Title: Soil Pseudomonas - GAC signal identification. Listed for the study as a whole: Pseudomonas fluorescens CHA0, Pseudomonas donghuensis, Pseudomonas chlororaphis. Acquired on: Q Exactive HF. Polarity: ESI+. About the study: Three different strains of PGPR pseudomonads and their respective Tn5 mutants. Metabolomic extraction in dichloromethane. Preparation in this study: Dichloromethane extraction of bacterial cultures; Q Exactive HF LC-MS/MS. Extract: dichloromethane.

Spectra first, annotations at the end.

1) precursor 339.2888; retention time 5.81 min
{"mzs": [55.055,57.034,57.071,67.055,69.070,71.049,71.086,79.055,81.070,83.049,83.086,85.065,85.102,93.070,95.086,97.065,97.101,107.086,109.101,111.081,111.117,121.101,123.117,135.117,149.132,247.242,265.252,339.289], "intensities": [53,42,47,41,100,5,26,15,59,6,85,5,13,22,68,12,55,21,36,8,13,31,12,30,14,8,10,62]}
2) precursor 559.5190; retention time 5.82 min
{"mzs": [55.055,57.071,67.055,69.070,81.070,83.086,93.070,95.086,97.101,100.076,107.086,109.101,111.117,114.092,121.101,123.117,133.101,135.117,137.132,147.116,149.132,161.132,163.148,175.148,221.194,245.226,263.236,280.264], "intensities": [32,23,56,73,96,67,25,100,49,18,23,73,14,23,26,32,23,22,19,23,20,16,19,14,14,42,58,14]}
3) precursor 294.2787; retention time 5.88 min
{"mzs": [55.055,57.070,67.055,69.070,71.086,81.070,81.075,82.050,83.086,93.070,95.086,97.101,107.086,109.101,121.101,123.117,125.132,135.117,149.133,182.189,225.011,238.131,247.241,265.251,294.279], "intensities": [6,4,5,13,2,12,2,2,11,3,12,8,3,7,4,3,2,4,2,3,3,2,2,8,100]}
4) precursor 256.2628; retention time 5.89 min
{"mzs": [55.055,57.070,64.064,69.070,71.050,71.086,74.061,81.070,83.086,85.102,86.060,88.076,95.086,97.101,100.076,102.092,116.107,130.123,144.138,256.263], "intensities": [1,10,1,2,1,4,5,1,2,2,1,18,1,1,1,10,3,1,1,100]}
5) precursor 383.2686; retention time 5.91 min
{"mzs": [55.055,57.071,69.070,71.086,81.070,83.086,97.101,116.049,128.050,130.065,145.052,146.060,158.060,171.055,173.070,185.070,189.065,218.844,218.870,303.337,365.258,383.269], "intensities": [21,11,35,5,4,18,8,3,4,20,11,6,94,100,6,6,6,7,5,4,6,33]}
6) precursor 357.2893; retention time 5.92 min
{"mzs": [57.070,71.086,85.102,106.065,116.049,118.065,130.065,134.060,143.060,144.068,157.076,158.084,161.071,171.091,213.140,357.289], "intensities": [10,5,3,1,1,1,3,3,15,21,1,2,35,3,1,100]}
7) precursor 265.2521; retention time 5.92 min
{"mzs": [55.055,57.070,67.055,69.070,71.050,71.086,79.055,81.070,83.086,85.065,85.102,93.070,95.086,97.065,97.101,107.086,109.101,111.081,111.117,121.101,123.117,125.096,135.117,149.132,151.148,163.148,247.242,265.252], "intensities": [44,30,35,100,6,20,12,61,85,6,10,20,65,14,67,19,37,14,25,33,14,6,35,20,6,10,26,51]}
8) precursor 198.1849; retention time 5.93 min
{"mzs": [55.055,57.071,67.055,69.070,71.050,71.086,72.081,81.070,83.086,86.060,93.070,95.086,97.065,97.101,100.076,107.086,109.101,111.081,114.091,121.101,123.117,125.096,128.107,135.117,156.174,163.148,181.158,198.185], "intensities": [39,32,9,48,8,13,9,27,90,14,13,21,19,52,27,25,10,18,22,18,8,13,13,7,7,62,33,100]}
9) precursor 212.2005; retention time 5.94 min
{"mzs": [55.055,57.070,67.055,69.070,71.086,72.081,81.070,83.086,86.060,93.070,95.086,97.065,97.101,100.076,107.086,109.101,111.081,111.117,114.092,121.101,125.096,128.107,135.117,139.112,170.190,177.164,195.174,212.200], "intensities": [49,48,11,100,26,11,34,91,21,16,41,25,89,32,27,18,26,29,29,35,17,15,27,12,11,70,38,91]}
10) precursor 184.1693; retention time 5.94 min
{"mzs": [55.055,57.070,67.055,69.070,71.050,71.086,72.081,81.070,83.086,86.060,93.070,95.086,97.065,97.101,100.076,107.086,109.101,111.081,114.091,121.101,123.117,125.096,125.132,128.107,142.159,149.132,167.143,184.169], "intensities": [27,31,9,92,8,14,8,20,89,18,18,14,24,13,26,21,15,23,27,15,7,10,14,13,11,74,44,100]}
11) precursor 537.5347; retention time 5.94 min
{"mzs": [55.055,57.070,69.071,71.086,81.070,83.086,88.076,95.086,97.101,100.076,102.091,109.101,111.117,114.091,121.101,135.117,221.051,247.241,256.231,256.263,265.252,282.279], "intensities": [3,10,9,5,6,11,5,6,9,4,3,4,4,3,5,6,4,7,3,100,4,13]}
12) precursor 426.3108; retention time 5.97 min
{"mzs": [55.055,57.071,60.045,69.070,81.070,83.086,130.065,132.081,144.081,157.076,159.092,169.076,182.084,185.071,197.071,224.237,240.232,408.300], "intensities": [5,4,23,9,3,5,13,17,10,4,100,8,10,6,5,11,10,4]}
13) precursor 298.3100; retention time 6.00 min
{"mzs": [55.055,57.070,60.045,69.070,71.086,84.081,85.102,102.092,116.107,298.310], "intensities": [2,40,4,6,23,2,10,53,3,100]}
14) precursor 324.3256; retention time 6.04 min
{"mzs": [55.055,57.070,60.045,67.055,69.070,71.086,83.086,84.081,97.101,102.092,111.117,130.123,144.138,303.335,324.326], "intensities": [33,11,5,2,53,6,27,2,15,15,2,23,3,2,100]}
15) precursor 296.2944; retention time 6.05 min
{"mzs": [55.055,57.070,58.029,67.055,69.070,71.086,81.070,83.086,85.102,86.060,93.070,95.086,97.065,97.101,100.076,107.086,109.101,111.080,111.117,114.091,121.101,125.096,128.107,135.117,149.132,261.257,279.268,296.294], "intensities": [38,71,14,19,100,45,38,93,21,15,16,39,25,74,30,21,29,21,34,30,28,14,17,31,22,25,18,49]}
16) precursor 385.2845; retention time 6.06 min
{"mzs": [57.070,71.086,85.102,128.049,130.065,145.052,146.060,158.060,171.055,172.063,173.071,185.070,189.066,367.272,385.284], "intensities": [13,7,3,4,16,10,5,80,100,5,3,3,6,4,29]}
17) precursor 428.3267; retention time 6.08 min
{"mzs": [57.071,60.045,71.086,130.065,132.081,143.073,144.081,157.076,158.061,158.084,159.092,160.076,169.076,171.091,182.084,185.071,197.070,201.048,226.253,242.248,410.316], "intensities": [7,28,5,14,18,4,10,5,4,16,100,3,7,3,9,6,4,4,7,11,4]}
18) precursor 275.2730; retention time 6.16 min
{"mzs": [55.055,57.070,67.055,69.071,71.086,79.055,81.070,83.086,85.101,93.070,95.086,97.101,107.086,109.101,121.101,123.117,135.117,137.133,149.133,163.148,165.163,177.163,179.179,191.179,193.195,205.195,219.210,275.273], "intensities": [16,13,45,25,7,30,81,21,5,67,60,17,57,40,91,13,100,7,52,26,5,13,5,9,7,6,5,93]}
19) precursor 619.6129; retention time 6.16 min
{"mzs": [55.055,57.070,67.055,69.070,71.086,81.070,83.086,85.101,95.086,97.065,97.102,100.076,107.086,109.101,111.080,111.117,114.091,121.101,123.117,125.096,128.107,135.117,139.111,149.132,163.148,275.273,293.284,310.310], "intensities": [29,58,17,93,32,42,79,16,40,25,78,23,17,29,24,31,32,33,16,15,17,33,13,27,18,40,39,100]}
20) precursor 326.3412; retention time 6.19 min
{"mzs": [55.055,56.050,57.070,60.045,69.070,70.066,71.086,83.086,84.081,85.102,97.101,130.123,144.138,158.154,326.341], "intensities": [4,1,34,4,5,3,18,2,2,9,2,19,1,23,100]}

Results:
1 (339.2888): Ion formula C21H39O3+; adduct and structure open. Class: Glycerolipids.
Peak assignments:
  339.289: precursor
  265.252: C18H33O+ (loss of C3H6O2)
  247.242: C18H31+ (loss of C3H8O3)
  149.132: C11H17+
  135.117: C10H15+
  123.117: C9H15+
  121.101: C9H13+
  111.117: C8H15+
  111.081: C7H11O+
  109.101: C8H13+
  107.086: C8H11+
  97.101: C7H13+
  97.065: C6H9O+
  95.086: C7H11+
  93.070: C7H9+
  85.102: C6H13+
  85.065: C5H9O+
  83.086: C6H11+
  83.049: C5H7O+
  81.070: C6H9+
  79.055: C6H7+
  71.086: C5H11+
  71.049: C4H7O+
  69.070: C5H9+
  67.055: C5H7+
  57.071: C4H9+
  57.034: C3H5O+
  55.055: C4H7+
2 (559.5190): Ion formula C36H67N2O2+; adduct and structure open.
Peak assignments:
  280.264: C18H34NO+
  263.236: C18H31O+
  245.226: C18H29+
  175.148: C13H19+
  163.148: C12H19+
  161.132: C12H17+
  149.132: C11H17+
  147.116: C11H15+
  137.132: C10H17+
  135.117: C10H15+
  133.101: C10H13+
  123.117: C9H15+
  121.101: C9H13+
  114.092: C6H12NO+
  111.117: C8H15+
  109.101: C8H13+
  107.086: C8H11+
  100.076: C5H10NO+
  97.101: C7H13+
  95.086: C7H11+
  93.070: C7H9+
  83.086: C6H11+
  81.070: C6H9+
  69.070: C5H9+
  67.055: C5H7+
  57.071: C4H9+
  55.055: C4H7+
3 (294.2787): Ion formula C19H36NO+; adduct and structure open.
Peak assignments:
  294.279: precursor
  149.133: C11H17+
  135.117: C10H15+
  125.132: C9H17+
  123.117: C9H15+
  121.101: C9H13+
  109.101: C8H13+
  107.086: C8H11+
  97.101: C7H13+
  95.086: C7H11+
  93.070: C7H9+
  83.086: C6H11+
  81.070: C6H9+
  71.086: C5H11+
  69.070: C5H9+
  67.055: C5H7+
  57.070: C4H9+
  55.055: C4H7+
4 (256.2628): Neutral formula C16H33NO ([M+H]+); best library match Palmitamide, SMILES CCCCCCCCCCCCCCCC(N)=O. Lipid shorthand: FA 16:0 amide. Chain isomers are possible.
Peak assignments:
  256.263: precursor
  144.138: C8H18NO+
  130.123: C7H16NO+
  116.107: C6H14NO+
  102.092: C5H12NO+
  100.076: C5H10NO+
  97.101: C7H13+
  95.086: C7H11+
  88.076: C4H10NO+
  86.060: C4H8NO+
  85.102: C6H13+
  83.086: C6H11+
  81.070: C6H9+
  74.061: C3H8NO+
  71.086: C5H11+
  71.050: C4H7O+
  69.070: C5H9+
  57.070: C4H9+
  55.055: C4H7+
5 (383.2686): Formula only (level 4): ion C24H35N2O2+; adduct uncertain.
Peak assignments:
  383.269: precursor
  189.065: C10H9N2O2+
  185.070: C11H9N2O+
  171.055: C10H7N2O+
  158.060: C10H8NO+
  146.060: C9H8NO+
  145.052: C9H7NO+•
  130.065: C9H8N+
  128.050: C9H6N+
  97.101: C7H13+
  83.086: C6H11+
  71.086: C5H11+
  69.070: C5H9+
  57.071: C4H9+
  55.055: C4H7+
6 (357.2893): Ion formula probably C23H37N2O+.
Peak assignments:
  357.289: precursor
  171.091: C11H11N2+
  161.071: C9H9N2O+
  157.076: C10H9N2+
  144.068: C9H8N2+•
  143.060: C9H7N2+
  134.060: C8H8NO+
  130.065: C9H8N+
  85.102: C6H13+
  71.086: C5H11+
  57.070: C4H9+
7 (265.2521): Ion formula C18H33O+; adduct and structure open. Class: Fatty Acyls. Estimated probability 1.00.
Peak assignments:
  265.252: precursor
  247.242: C18H31+ (loss of H2O)
  163.148: C12H19+
  151.148: C11H19+
  149.132: C11H17+
  135.117: C10H15+
  125.096: C8H13O+
  123.117: C9H15+
  121.101: C9H13+
  111.117: C8H15+
  111.081: C7H11O+
  109.101: C8H13+
  107.086: C8H11+
  97.101: C7H13+
  97.065: C6H9O+
  95.086: C7H11+
  93.070: C7H9+
  85.102: C6H13+
  85.065: C5H9O+
  83.086: C6H11+
  81.070: C6H9+
  79.055: C6H7+
  71.086: C5H11+
  71.050: C4H7O+
  69.070: C5H9+
  67.055: C5H7+
  57.070: C4H9+
  55.055: C4H7+
8 (198.1849): Ion formula C12H24NO+; adduct and structure open.
Peak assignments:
  198.185: precursor
  181.158: C12H21O+ (loss of NH3)
  163.148: C12H19+ (loss of H2O + NH3)
  156.174: C10H22N+ (loss of C2H2O)
  135.117: C10H15+ (loss of C2H9NO)
  128.107: C7H14NO+ (loss of C5H10)
  125.096: C8H13O+ (loss of C4H11N)
  123.117: C9H15+ (loss of C3H9NO)
  121.101: C9H13+ (loss of C3H11NO)
  114.091: C6H12NO+ (loss of C6H12)
  111.081: C7H11O+ (loss of C5H13N)
  109.101: C8H13+ (loss of C4H11NO)
  107.086: C8H11+ (loss of C4H13NO)
  100.076: C5H10NO+ (loss of C7H14)
  97.101: C7H13+
  97.065: C6H9O+
  95.086: C7H11+
  93.070: C7H9+
  86.060: C4H8NO+
  83.086: C6H11+
  81.070: C6H9+
  72.081: C4H10N+
  71.086: C5H11+
  71.050: C4H7O+
  69.070: C5H9+
  67.055: C5H7+
  57.071: C4H9+
  55.055: C4H7+
Ranked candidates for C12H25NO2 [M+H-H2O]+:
  3-hydroxydodecanamide, CCCCCCCCCC(O)CC(N)=O: 0.07
  CCCCCCC(O)CCCCC(N)=O (in silico): 0.03
  none of these: 0.90
9 (212.2005): Ion formula C13H26NO+; adduct and structure open.
Peak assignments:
  212.200: precursor
  195.174: C13H23O+ (loss of NH3)
  177.164: C13H21+ (loss of H2O + NH3)
  170.190: C11H24N+ (loss of C2H2O)
  139.112: C9H15O+ (loss of C4H11N)
  135.117: C10H15+ (loss of C3H11NO)
  128.107: C7H14NO+ (loss of C6H12)
  125.096: C8H13O+ (loss of C5H13N)
  114.092: C6H12NO+ (loss of C7H14)
  111.117: C8H15+
  111.081: C7H11O+
  109.101: C8H13+
  107.086: C8H11+
  100.076: C5H10NO+
  97.101: C7H13+
  97.065: C6H9O+
  95.086: C7H11+
  93.070: C7H9+
  86.060: C4H8NO+
  83.086: C6H11+
  81.070: C6H9+
  72.081: C4H10N+
  71.086: C5H11+
  69.070: C5H9+
  67.055: C5H7+
  57.070: C4H9+
  55.055: C4H7+
10 (184.1693): Ion formula C11H22NO+; adduct and structure open.
Peak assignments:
  184.169: precursor
  167.143: C11H19O+ (loss of NH3)
  149.132: C11H17+ (loss of H2O + NH3)
  142.159: C9H20N+ (loss of C2H2O)
  128.107: C7H14NO+ (loss of C4H8)
  125.132: C9H17+ (loss of C2H5NO)
  125.096: C8H13O+ (loss of C3H9N)
  123.117: C9H15+ (loss of C2H7NO)
  121.101: C9H13+ (loss of C2H9NO)
  114.091: C6H12NO+ (loss of C5H10)
  111.081: C7H11O+ (loss of C4H11N)
  109.101: C8H13+ (loss of C3H9NO)
  107.086: C8H11+ (loss of C3H11NO)
  100.076: C5H10NO+ (loss of C6H12)
  97.101: C7H13+ (loss of C4H9NO)
  97.065: C6H9O+ (loss of C5H13N)
  95.086: C7H11+ (loss of C4H11NO)
  93.070: C7H9+ (loss of C4H13NO)
  86.060: C4H8NO+ (loss of C7H14)
  83.086: C6H11+
  81.070: C6H9+
  72.081: C4H10N+
  71.086: C5H11+
  71.050: C4H7O+
  69.070: C5H9+
  67.055: C5H7+
  57.070: C4H9+
  55.055: C4H7+
11 (537.5347): Ion formula C34H69N2O2+; adduct and structure open. Class: Fatty Acyls. Estimated probability 0.90.
Peak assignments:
  282.279: C18H36NO+
  256.263: C16H34NO+
  247.241: C18H31+
  135.117: C10H15+
  121.101: C9H13+
  111.117: C8H15+
  109.101: C8H13+
  100.076: C5H10NO+
  97.101: C7H13+
  95.086: C7H11+
  88.076: C4H10NO+
  83.086: C6H11+
  81.070: C6H9+
  71.086: C5H11+
  69.071: C5H9+
  57.070: C4H9+
12 (426.3108): Ion formula probably C26H40N3O2+. Another ion of the same compound would help confirm this. Estimated probability 0.70.
Peak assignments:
  240.232: C15H30NO+
  224.237: C15H30N+
  197.071: C12H9N2O+
  185.071: C11H9N2O+
  169.076: C11H9N2+
  159.092: C10H11N2+
  144.081: C10H10N+
  132.081: C9H10N+
  130.065: C9H8N+
  83.086: C6H11+
  69.070: C5H9+
  60.045: C2H6NO+
  57.071: C4H9+
  55.055: C4H7+
13 (298.3100): Ion C19H40NO+, likely [M+H]+ of C19H39NO; structure open.
Peak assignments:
  298.310: precursor
  116.107: C6H14NO+
  102.092: C5H12NO+
  85.102: C6H13+
  84.081: C5H10N+
  71.086: C5H11+
  69.070: C5H9+
  60.045: C2H6NO+
  57.070: C4H9+
14 (324.3256): Ion formula C21H42NO+; adduct and structure open. Estimated probability 1.00.
Peak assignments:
  324.326: precursor
  144.138: C8H18NO+
  130.123: C7H16NO+
  111.117: C8H15+
  102.092: C5H12NO+
  97.101: C7H13+
  83.086: C6H11+
  71.086: C5H11+
  69.070: C5H9+
  60.045: C2H6NO+
  57.070: C4H9+
  55.055: C4H7+
15 (296.2944): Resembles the [M+H]+ spectrum of FA 18:1 amide (m/z 282.2791); the precursor differs by +CH2. 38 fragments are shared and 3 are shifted. Likely C19H37NO, observed as [M+H]+. Probably one more CH2 (methylated form or homolog); the site is not known.
Peak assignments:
  296.294: precursor
  279.268: C19H35O+ (loss of NH3)
  261.257: C19H33+ (loss of H2O + NH3)
  149.132: C11H17+
  135.117: C10H15+
  128.107: C7H14NO+
  125.096: C8H13O+
  121.101: C9H13+
  114.091: C6H12NO+
  111.117: C8H15+
  111.080: C7H11O+
  109.101: C8H13+
  107.086: C8H11+
  100.076: C5H10NO+
  97.101: C7H13+
  97.065: C6H9O+
  95.086: C7H11+
  93.070: C7H9+
  86.060: C4H8NO+
  85.102: C6H13+
  83.086: C6H11+
  81.070: C6H9+
  71.086: C5H11+
  69.070: C5H9+
  67.055: C5H7+
  57.070: C4H9+
  55.055: C4H7+
16 (385.2845): Ion C24H37N2O2+, likely [M+H]+ of C24H36N2O2; structure open. Estimated probability 0.81.
Peak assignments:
  385.284: precursor
  189.066: C10H9N2O2+
  171.055: C10H7N2O+
  158.060: C10H8NO+
  146.060: C9H8NO+
  130.065: C9H8N+
  71.086: C5H11+
  57.070: C4H9+
17 (428.3267): Level 4: C26H41N3O2 | [M+H]+.
Peak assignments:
  242.248: C15H32NO+
  226.253: C15H32N+
  185.071: C11H9N2O+
  169.076: C11H9N2+
  159.092: C10H11N2+
  158.084: C10H10N2+•
  157.076: C10H9N2+
  144.081: C10H10N+
  132.081: C9H10N+
  130.065: C9H8N+
  71.086: C5H11+
  60.045: C2H6NO+
  57.071: C4H9+
18 (275.2730): Ion formula C20H35+; adduct and structure open. Estimated probability 1.00.
Peak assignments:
  275.273: precursor
  219.210: C16H27+ (loss of C4H8)
  205.195: C15H25+ (loss of C5H10)
  193.195: C14H25+ (loss of C6H10)
  191.179: C14H23+ (loss of C6H12)
  179.179: C13H23+ (loss of C7H12)
  177.163: C13H21+ (loss of C7H14)
  165.163: C12H21+
  163.148: C12H19+
  149.133: C11H17+
  137.133: C10H17+
  135.117: C10H15+
  123.117: C9H15+
  121.101: C9H13+
  109.101: C8H13+
  107.086: C8H11+
  97.101: C7H13+
  95.086: C7H11+
  93.070: C7H9+
  85.101: C6H13+
  83.086: C6H11+
  81.070: C6H9+
  79.055: C6H7+
  71.086: C5H11+
  69.071: C5H9+
  67.055: C5H7+
  57.070: C4H9+
  55.055: C4H7+
19 (619.6129): Ion formula C40H79N2O2+; adduct and structure open. Estimated probability 0.95.
Peak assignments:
  310.310: C20H40NO+
  293.284: C20H37O+
  275.273: C20H35+
  163.148: C12H19+
  149.132: C11H17+
  139.111: C9H15O+
  135.117: C10H15+
  128.107: C7H14NO+
  125.096: C8H13O+
  123.117: C9H15+
  121.101: C9H13+
  114.091: C6H12NO+
  111.117: C8H15+
  111.080: C7H11O+
  109.101: C8H13+
  107.086: C8H11+
  100.076: C5H10NO+
  97.102: C7H13+
  97.065: C6H9O+
  95.086: C7H11+
  85.101: C6H13+
  83.086: C6H11+
  81.070: C6H9+
  71.086: C5H11+
  69.070: C5H9+
  67.055: C5H7+
  57.070: C4H9+
  55.055: C4H7+
20 (326.3412): Ion C21H44NO+, likely [M+H]+ of C21H43NO; structure open. Estimated probability 0.94.
Peak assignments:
  326.341: precursor
  158.154: C9H20NO+
  144.138: C8H18NO+
  130.123: C7H16NO+
  97.101: C7H13+
  85.102: C6H13+
  84.081: C5H10N+
  83.086: C6H11+
  71.086: C5H11+
  70.066: C4H8N+
  69.070: C5H9+
  60.045: C2H6NO+
  57.070: C4H9+
  55.055: C4H7+
